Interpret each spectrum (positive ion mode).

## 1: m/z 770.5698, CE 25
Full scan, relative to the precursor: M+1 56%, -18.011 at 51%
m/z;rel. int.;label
79.0549;4;
81.0707;11;C6H9+
83.0863;7;C6H11+
85.1018;8;C6H13+
86.0972;7;C5H12N+
91.0550;3;
93.0708;8;C7H9+
95.0862;15;C7H11+
97.1019;7;C7H13+
105.0705;3;
107.0859;6;C8H11+
109.1018;7;C8H13+
111.1174;3;
121.1014;8;C9H13+
123.1173;7;C9H15+
135.1171;4;C10H15+
137.1333;3;
146.9817;5;
149.1326;2;
184.0736;98;C5H15NO4P+
205.1947;8;
267.2687;3;
271.2424;5;
332.2945;4;
341.2629;2;
341.3054;65;
363.2888;2;
395.3159;3;
565.5471;3;
629.5513;100;C41H73O4+ (loss of C2H8NO4P)
711.5228;7;
Best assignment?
The ion is C43H81NO8P+. Likely class: Glycerophospholipids. Confidence 1.00. RT = 10.7 min

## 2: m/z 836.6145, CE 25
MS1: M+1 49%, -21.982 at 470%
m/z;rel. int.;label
81.0707;3;
86.0971;34;C5H12N+
92.9574;3;
95.0862;3;
109.1016;2;
146.9819;100;C2H5NaO4P+
184.0736;10;
467.2544;3;
631.5668;23;C39H76NaO4+
653.5483;76;
777.5403;45;
836.6144;49;precursor
Annotation?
[M+Na]+ of PC 38:2, C46H88NO8P. Another ion of the same compound would help confirm this. Confidence 0.92. RT = 10.7 min

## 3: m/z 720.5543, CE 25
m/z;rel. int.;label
81.0707;2;
85.1018;2;
86.0972;3;
95.0861;3;
97.1016;2;
109.1015;2;
184.0736;100;C5H15NO4P+
579.5353;34;
Best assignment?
The ion is C39H79NO8P+. Confidence 0.99. RT = 10.8 min

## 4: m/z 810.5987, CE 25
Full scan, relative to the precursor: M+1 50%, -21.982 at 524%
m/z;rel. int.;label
86.0971;30;C5H12N+
90.0668;2;
95.0863;3;
146.9820;100;C2H5NaO4P+
467.2529;3;
605.5507;24;C37H74NaO4+
627.5328;66;
751.5251;42;
810.5986;44;precursor
What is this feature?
[M+Na]+ of PC 36:1, C44H86NO8P. Another ion of the same compound would help confirm this. Confidence 0.92. RT = 10.7 min

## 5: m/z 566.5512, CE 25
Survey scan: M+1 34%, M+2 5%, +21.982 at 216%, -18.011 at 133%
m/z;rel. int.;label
252.2688;9;
264.2687;100;
282.2795;13;
284.2955;3;
530.5306;3;
548.5419;7;C36H70NO2+ (loss of H2O)
Which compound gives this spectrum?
Head-group and chain ions give ceramide: Cer 18:1;O2/18:0, C36H71NO3, [M+H]+. Double-bond positions are not determined. RT = 10.8 min

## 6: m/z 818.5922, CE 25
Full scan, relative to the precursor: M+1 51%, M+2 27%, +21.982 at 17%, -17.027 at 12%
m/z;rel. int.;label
81.0707;9;C6H9+
83.0864;6;C6H11+
85.1020;6;C6H13+
86.0971;8;C5H12N+
95.0861;10;C7H11+
97.1019;8;C7H13+
109.1017;8;C8H13+
111.1171;5;C8H15+
120.9663;4;
121.1014;3;
123.1171;4;
135.1169;3;
146.9818;7;
164.0083;9;
184.0735;41;C5H15NO4P+
185.0775;15;
186.0782;14;
187.0808;4;
265.2520;3;
339.2902;3;
352.2838;3;
369.3371;3;
633.4724;2;
633.5826;100;C41H77O4+ (loss of C3H8NO6P)
635.5337;3;
677.5500;9;C38H78O7P+ (loss of C6H7NO3)
759.5308;10;
775.5239;3;
818.5878;8;precursor
What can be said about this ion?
C44H85NO10P+; most likely C44H84NO10P as [M+H]+. No structure assigned. Confidence 0.98. RT = 10.6 min

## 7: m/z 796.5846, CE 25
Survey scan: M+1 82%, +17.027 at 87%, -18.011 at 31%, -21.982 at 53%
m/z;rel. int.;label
86.0972;6;C5H12N+
125.0001;2;
146.9818;6;
184.0735;100;C5H15NO4P+
613.5154;2;
655.5675;18;C43H75O4+ (loss of C2H8NO4P)
737.5302;3;
What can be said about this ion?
The ion is C45H83NO8P+. Confidence 1.00. RT = 10.7 min

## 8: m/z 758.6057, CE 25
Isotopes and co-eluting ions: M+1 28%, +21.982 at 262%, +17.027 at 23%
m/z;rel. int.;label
86.0972;4;C5H12N+
125.0000;2;
184.0735;100;C5H15NO4P+
617.5511;4;
758.6027;2;precursor
What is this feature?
C43H85NO7P+; most likely C43H84NO7P as [M+H]+. No structure assigned. Confidence 0.96. RT = 10.6 min

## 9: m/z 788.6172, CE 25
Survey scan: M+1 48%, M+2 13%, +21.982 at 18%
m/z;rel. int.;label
86.0972;4;
184.0736;100;C5H15NO4P+
185.0771;13;
Best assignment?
C44H87NO8P+; most likely C44H86NO8P as [M+H]+. No structure assigned. Likely class: Glycerophospholipids. Confidence 0.99. RT = 10.7 min

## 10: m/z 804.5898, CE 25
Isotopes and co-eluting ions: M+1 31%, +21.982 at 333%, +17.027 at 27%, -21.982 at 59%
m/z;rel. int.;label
79.0549;22;C6H7+
81.0703;20;C6H9+
82.1102;6;
91.0547;17;C7H7+
93.0704;25;C7H9+
95.0861;26;C7H11+
105.0703;11;C8H9+
107.0860;17;C8H11+
109.1020;11;C8H13+
119.0857;11;C9H11+
121.1012;19;C9H13+
131.0856;11;C10H11+
133.1017;6;C10H13+
143.0854;7;C11H11+
145.1010;11;C11H13+
146.9813;6;
147.1169;6;C11H15+
157.1019;6;C12H13+
171.1167;8;
172.1265;5;
173.1323;5;
184.0729;15;
288.0595;5;
294.3149;19;
307.2990;13;
330.3781;5;
392.2939;45;C20H43NO4P+
413.3058;100;
420.8387;5;
504.3033;6;
606.8825;5;
673.4315;5;
What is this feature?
The ion is C47H83NO7P+. Confidence 0.99. RT = 10.8 min

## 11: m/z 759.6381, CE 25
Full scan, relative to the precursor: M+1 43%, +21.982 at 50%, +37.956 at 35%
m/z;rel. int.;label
86.0971;4;C5H12N+
184.0735;100;C5H15NO4P+
185.0768;3;
Best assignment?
sphingomyelin; SM 38:1;O2; C43H87N2O6P; [M+H]+. Sum composition; the individual chains are not resolved. RT = 10.5 min

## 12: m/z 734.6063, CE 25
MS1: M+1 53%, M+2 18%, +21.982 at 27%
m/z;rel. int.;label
86.0972;4;
184.0736;100;C5H15NO4P+
734.6092;2;precursor
Annotation?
C41H85NO7P+; most likely C41H84NO7P as [M+H]+. No structure assigned. Confidence 0.99. RT = 10.7 min

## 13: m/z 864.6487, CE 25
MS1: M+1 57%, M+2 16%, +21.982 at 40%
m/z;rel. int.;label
86.0972;4;C5H12N+
125.0001;2;
184.0736;100;C5H15NO4P+
796.5186;2;
864.6482;3;precursor
Annotation?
C50H91NO8P+; most likely C50H90NO8P as [M+H]+. No structure assigned. Confidence 1.00. RT = 10.5 min

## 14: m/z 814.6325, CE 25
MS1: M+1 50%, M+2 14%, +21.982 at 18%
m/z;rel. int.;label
86.0972;4;C5H12N+
184.0736;100;C5H15NO4P+
814.6335;3;precursor
Identity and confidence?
C46H89NO8P+; most likely C46H88NO8P as [M+H]+. No structure assigned. Confidence 0.96. RT = 10.7 min

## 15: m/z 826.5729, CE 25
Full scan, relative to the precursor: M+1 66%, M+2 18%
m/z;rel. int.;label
86.0971;43;C5H12N+
162.9559;100;C2H5KO4P+
184.0735;98;
605.5510;8;
643.5105;4;
767.4989;70;
826.5700;47;precursor
Identity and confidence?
[M+K]+ of PC 36:1, C44H86NO8P. Another ion of the same compound would help confirm this. Confidence 0.92. RT = 10.6 min

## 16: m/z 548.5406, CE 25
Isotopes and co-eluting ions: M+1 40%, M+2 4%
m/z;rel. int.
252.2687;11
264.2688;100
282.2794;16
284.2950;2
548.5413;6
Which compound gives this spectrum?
ceramide; Cer 18:1;O2/18:0; C36H71NO3; [M+H-H2O]+. Double-bond positions are not determined. RT = 10.8 min

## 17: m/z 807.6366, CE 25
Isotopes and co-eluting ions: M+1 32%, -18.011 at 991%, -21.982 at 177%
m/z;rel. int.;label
86.0971;29;C5H12N+
146.9818;23;
184.0735;11;
348.7359;2;
534.3889;3;
579.2877;3;
579.3698;4;
579.4463;3;
624.4681;3;
624.5706;100;C40H75NNaO2+ (loss of C5H14NO4P)
696.5092;3;
730.1144;3;
748.4351;3;
748.5624;63;
749.5229;7;
807.6389;26;precursor
Annotation?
[M+Na]+ of SM 40:2;O2, C45H89N2O6P. Confidence 0.92. RT = 10.5 min

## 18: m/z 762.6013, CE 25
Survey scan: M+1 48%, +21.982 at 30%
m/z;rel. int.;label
86.0971;4;
184.0735;100;C5H15NO4P+
762.6006;3;precursor
Identity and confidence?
[M+H]+ of PC 34:0, C42H84NO8P. Confidence 0.93. RT = 10.5 min

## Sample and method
Species: Homo sapiens
Instrument: Thermo Q Exactive Orbitrap
Method: positive ion mode
Medium: DMEM with 10% fetal bovine serum
Extract: methanol-chloroform lipid extraction
Genotype: STBD1 knockdown (shSTBD1)
Material: renal cancer cells
Strain: RCC4
Title: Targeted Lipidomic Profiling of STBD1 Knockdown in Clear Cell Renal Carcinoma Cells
